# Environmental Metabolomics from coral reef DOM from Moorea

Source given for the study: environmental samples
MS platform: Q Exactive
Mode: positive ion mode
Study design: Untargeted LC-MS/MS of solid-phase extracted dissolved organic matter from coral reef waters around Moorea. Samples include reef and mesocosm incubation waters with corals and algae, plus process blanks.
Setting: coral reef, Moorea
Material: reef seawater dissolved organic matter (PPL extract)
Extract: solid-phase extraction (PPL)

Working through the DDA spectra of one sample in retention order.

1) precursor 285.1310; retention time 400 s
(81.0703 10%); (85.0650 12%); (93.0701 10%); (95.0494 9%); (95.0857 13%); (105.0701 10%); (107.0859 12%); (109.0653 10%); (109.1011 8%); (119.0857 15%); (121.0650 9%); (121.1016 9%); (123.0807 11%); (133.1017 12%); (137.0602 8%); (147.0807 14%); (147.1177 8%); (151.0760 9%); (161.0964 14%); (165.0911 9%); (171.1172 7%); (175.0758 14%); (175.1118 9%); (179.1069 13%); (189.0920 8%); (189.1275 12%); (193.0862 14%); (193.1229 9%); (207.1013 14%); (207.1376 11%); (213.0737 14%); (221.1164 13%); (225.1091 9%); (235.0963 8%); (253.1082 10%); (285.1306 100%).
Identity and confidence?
Composition C12H22NaO6+; not identified further. This ion alone may not settle the call.
Fragment ions: 81.0703 C6H9+; 85.0650 C5H9O+; 93.0701 C7H9+; 95.0494 C6H7O+; 95.0857 C7H11+; 105.0701 C8H9+; 107.0859 C8H11+; 109.0653 C7H9O+; 109.1011 C8H13+; 119.0857 C9H11+; 121.0650 C8H9O+; 121.1016 C9H13+; 123.0807 C8H11O+; 133.1017 C10H13+; 137.0602 C8H9O2+; 147.0807 C10H11O+; 147.1177 C11H15+; 151.0760 C9H11O2+; 161.0964 C11H13O+; 165.0911 C10H13O2+; 175.0758 C11H11O2+; 179.1069 C11H15O2+; 189.0920 C12H13O2+; 193.0862 C11H13O3+; 193.1229 C12H17O2+; 207.1013 C12H15O3+; 213.0737 C8H14NaO5+; 225.1091 C10H18NaO4+; 285.1306 C12H22NaO6+ precursor

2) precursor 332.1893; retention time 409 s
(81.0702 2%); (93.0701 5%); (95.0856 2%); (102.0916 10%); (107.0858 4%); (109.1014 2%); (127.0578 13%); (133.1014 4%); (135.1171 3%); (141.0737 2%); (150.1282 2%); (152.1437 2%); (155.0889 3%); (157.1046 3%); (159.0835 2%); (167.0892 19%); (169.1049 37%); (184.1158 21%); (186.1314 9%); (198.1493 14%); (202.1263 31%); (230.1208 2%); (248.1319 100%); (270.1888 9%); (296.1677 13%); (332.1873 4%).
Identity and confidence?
Likely formula C16H29NO4S ([M+H]+, ion C16H30NO4S+).
Fragment ions: 93.0701 C7H9+; 102.0916 C5H12NO+; 127.0578 C7H11S+; 167.0892 C10H15S+; 169.1049 C10H17S+; 184.1158 C10H18NS+; 186.1314 C10H20NS+; 198.1493 C11H20NO2+; 202.1263 C10H20NOS+; 248.1319 C11H22NO3S+; 270.1888 C15H28NOS+; 296.1677 C16H26NO2S+; 332.1873 C16H30NO4S+ precursor

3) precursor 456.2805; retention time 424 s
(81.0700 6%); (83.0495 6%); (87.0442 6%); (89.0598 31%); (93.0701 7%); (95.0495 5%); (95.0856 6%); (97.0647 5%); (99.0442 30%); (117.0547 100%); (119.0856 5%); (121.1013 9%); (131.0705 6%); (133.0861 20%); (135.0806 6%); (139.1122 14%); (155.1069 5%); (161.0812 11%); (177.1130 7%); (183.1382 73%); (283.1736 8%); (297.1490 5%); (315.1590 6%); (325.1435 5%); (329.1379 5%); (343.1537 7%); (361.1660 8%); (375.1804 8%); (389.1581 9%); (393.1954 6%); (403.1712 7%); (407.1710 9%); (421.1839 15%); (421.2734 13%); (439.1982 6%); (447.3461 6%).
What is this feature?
Likely formula C20H38O10 ([M+NH4]+, ion C20H42NO10+).
Fragment ions: 81.0700 C6H9+; 83.0495 C5H7O+; 87.0442 C4H7O2+; 89.0598 C4H9O2+; 93.0701 C7H9+; 95.0495 C6H7O+; 95.0856 C7H11+; 97.0647 C6H9O+; 99.0442 C5H7O2+; 117.0547 C5H9O3+; 119.0856 C9H11+; 121.1013 C9H13+; 131.0705 C6H11O3+; 133.0861 C6H13O3+; 135.0806 C9H11O+; 139.1122 C9H15O+; 155.1069 C9H15O2+; 161.0812 C7H13O4+; 177.1130 C8H17O4+; 183.1382 C11H19O2+

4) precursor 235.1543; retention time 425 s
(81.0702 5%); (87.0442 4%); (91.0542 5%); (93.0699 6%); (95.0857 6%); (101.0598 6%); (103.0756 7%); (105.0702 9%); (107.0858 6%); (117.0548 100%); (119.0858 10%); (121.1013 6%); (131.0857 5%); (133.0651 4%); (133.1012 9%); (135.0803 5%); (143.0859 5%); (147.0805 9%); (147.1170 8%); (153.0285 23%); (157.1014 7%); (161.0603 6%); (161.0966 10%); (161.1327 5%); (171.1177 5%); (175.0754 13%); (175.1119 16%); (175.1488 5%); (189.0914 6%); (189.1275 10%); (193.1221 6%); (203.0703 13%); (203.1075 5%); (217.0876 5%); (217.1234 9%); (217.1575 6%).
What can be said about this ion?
Likely formula C11H22O5 ([M+H]+, ion C11H23O5+).
Fragment ions: 81.0702 C6H9+; 87.0442 C4H7O2+; 91.0542 C7H7+; 93.0699 C7H9+; 95.0857 C7H11+; 101.0598 C5H9O2+; 103.0756 C5H11O2+; 105.0702 C8H9+; 107.0858 C8H11+; 117.0548 C5H9O3+; 119.0858 C9H11+; 121.1013 C9H13+; 131.0857 C10H11+; 133.0651 C9H9O+; 133.1012 C10H13+; 135.0803 C9H11O+; 147.0805 C10H11O+

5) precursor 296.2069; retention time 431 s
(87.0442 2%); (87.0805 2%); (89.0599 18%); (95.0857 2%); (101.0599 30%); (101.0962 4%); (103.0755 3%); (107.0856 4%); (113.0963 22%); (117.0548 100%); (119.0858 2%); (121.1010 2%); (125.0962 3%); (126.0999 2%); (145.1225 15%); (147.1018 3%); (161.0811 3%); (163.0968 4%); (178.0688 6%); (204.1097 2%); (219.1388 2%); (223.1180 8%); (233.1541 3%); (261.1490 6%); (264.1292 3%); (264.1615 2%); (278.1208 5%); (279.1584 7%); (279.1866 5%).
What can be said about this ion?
Likely formula C13H26O6 ([M+NH4]+, ion C13H30NO6+). Likely class: Carboxylic acids and derivatives.
Fragment ions: 89.0599 C4H9O2+; 101.0599 C5H9O2+; 107.0856 C8H11+; 113.0963 C7H13O+; 117.0548 C5H9O3+; 145.1225 C8H17O2+; 223.1180 C9H19O6+
Chance of each structure for C13H26O6 [M+NH4]+: methyl 2-[2-[2-(2-butoxyethoxy)ethoxy]ethoxy]acetate, CCCCOCCOCCOCCOCC(=O)OC 44%; 3-[2-[2-(2-butoxyethoxy)ethoxy]ethoxy]propanoic acid, CCCCOCCOCCOCCOCCC(=O)O 3%; other 53%

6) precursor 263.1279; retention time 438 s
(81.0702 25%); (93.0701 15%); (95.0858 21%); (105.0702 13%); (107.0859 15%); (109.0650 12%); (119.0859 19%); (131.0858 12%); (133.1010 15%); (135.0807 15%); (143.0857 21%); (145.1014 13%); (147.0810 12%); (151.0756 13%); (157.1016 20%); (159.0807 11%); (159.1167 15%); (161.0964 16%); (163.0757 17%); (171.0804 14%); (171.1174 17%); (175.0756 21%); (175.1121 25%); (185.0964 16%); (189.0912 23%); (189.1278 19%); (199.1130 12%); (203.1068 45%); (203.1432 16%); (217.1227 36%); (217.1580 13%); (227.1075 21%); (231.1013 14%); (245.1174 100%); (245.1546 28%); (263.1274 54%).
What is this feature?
Composition C15H19O4+; not identified further.
Fragment ions: 81.0702 C6H9+; 93.0701 C7H9+; 95.0858 C7H11+; 105.0702 C8H9+; 107.0859 C8H11+; 109.0650 C7H9O+; 119.0859 C9H11+; 131.0858 C10H11+; 133.1010 C10H13+; 135.0807 C9H11O+; 143.0857 C11H11+; 145.1014 C11H13+; 147.0810 C10H11O+; 151.0756 C9H11O2+; 157.1016 C12H13+; 159.0807 C11H11O+; 159.1167 C12H15+; 161.0964 C11H13O+; 163.0757 C10H11O2+; 171.0804 C12H11O+; 171.1174 C13H15+; 175.0756 C11H11O2+; 175.1121 C12H15O+; 185.0964 C13H13O+; 189.0912 C12H13O2+; 189.1278 C13H17O+; 203.1068 C13H15O2+; 217.1227 C14H17O2+; 227.1075 C15H15O2+; 231.1013 C14H15O3+; 245.1174 C15H17O3+; 263.1274 C15H19O4+ precursor

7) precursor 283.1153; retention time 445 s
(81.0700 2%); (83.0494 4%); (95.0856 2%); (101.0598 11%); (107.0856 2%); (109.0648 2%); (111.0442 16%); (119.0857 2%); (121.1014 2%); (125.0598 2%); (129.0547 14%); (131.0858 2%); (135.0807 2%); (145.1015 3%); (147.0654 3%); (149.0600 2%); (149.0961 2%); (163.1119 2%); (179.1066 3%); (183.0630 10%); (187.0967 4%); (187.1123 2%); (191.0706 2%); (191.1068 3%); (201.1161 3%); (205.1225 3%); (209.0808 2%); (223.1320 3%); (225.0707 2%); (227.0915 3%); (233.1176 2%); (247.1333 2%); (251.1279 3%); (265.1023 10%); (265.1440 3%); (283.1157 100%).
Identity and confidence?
Composition C12H20NaO6+; not identified further. This ion alone may not settle the call.
Fragment ions: 81.0700 C6H9+; 83.0494 C5H7O+; 95.0856 C7H11+; 101.0598 C5H9O2+; 107.0856 C8H11+; 109.0648 C7H9O+; 111.0442 C6H7O2+; 119.0857 C9H11+; 121.1014 C9H13+; 125.0598 C7H9O2+; 129.0547 C6H9O3+; 131.0858 C10H11+; 135.0807 C9H11O+; 145.1015 C11H13+; 147.0654 C6H11O4+; 149.0600 C9H9O2+; 149.0961 C10H13O+; 163.1119 C11H15O+; 179.1066 C11H15O2+; 183.0630 C7H12NaO4+; 187.0967 C9H15O4+; 191.0706 C11H11O3+; 191.1068 C12H15O2+; 209.0808 C11H13O4+; 227.0915 C11H15O5+; 283.1157 C12H20NaO6+ precursor

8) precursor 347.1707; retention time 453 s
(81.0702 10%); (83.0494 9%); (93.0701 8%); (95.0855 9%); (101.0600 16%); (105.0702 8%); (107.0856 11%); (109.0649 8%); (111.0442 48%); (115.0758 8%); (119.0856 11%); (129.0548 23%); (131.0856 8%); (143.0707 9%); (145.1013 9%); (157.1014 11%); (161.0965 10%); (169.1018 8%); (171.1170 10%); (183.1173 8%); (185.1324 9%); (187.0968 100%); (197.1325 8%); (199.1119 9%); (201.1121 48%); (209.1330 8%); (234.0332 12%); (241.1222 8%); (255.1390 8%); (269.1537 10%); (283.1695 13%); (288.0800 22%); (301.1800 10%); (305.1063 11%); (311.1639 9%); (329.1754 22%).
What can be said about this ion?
Likely formula C16H26O8 ([M+H]+, ion C16H27O8+).
Fragment ions: 81.0702 C6H9+; 83.0494 C5H7O+; 93.0701 C7H9+; 95.0855 C7H11+; 101.0600 C5H9O2+; 105.0702 C8H9+; 107.0856 C8H11+; 109.0649 C7H9O+; 111.0442 C6H7O2+; 115.0758 C6H11O2+; 119.0856 C9H11+; 129.0548 C6H9O3+; 131.0856 C10H11+; 143.0707 C7H11O3+; 145.1013 C11H13+; 157.1014 C12H13+; 161.0965 C11H13O+; 169.1018 C13H13+; 171.1170 C13H15+; 183.1173 C14H15+; 185.1324 C14H17+; 187.0968 C9H15O4+; 197.1325 C15H17+; 199.1119 C14H15O+; 201.1121 C10H17O4+
